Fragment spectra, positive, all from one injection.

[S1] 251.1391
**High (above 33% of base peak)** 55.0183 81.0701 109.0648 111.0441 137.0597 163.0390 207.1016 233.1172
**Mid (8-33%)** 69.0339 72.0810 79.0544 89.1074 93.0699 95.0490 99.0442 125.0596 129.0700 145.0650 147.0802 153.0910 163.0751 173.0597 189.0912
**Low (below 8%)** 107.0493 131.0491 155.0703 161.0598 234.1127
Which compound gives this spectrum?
Likely formula C13H18N2O3 ([M+H]+, ion C13H19N2O3+). RT 55 s.
Annotated peaks: m/z 55.0183 C3H3O+; m/z 69.0339 C4H5O+; m/z 72.0810 C4H10N+; m/z 79.0544 C6H7+; m/z 81.0701 C6H9+; m/z 89.1074 C4H13N2+; m/z 93.0699 C7H9+; m/z 95.0490 C6H7O+; m/z 99.0442 C5H7O2+; m/z 107.0493 C7H7O+; m/z 109.0648 C7H9O+; m/z 111.0441 C6H7O2+; m/z 125.0596 C7H9O2+; m/z 129.0700 C10H9+; m/z 131.0491 C9H7O+; m/z 137.0597 C8H9O2+; m/z 145.0650 C10H9O+; m/z 147.0802 C10H11O+; m/z 153.0910 C9H13O2+ (loss of C4H6N2O); m/z 155.0703 C8H11O3+ (loss of C5H8N2); m/z 161.0598 C10H9O2+ (loss of C3H10N2O); m/z 163.0390 C9H7O3+ (loss of C4H12N2); m/z 163.0751 C10H11O2+ (loss of C3H8N2O); m/z 173.0597 C11H9O2+ (loss of C2H10N2O); m/z 189.0912 C12H13O2+ (loss of CH6N2O); m/z 207.1016 C12H15O3+ (loss of CH4N2); m/z 234.1127 C13H16NO3+ (loss of NH3)

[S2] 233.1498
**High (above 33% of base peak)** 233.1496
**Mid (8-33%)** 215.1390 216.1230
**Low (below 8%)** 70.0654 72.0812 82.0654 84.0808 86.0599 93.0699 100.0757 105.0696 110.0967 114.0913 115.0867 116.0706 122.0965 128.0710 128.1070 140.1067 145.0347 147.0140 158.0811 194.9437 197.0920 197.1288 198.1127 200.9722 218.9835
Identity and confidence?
Composition C10H21N2O4+; not identified further. RT 21 s.
Annotated peaks: m/z 70.0654 C4H8N+; m/z 72.0812 C4H10N+; m/z 82.0654 C5H8N+; m/z 84.0808 C5H10N+; m/z 86.0599 C4H8NO+; m/z 93.0699 C7H9+; m/z 100.0757 C5H10NO+; m/z 105.0696 C8H9+; m/z 110.0967 C7H12N+; m/z 114.0913 C6H12NO+; m/z 115.0867 C5H11N2O+; m/z 116.0706 C5H10NO2+; m/z 122.0965 C8H12N+; m/z 128.0710 C6H10NO2+; m/z 128.1070 C7H14NO+; m/z 140.1067 C8H14NO+ (loss of C2H7NO3); m/z 158.0811 C7H12NO3+ (loss of C3H9NO); m/z 197.1288 C10H17N2O2+ (loss of 2 H2O); m/z 198.1127 C10H16NO3+ (loss of H2O + NH3); m/z 215.1390 C10H19N2O3+ (loss of H2O); m/z 216.1230 C10H18NO4+ (loss of NH3); m/z 233.1496 C10H21N2O4+ (precursor)

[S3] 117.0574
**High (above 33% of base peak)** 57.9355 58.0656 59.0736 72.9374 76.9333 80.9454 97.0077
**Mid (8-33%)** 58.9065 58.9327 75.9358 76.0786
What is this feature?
Unassigned. RT 49 s.

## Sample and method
Source given for the study: environmental samples
Acquired on: Q Exactive
Method: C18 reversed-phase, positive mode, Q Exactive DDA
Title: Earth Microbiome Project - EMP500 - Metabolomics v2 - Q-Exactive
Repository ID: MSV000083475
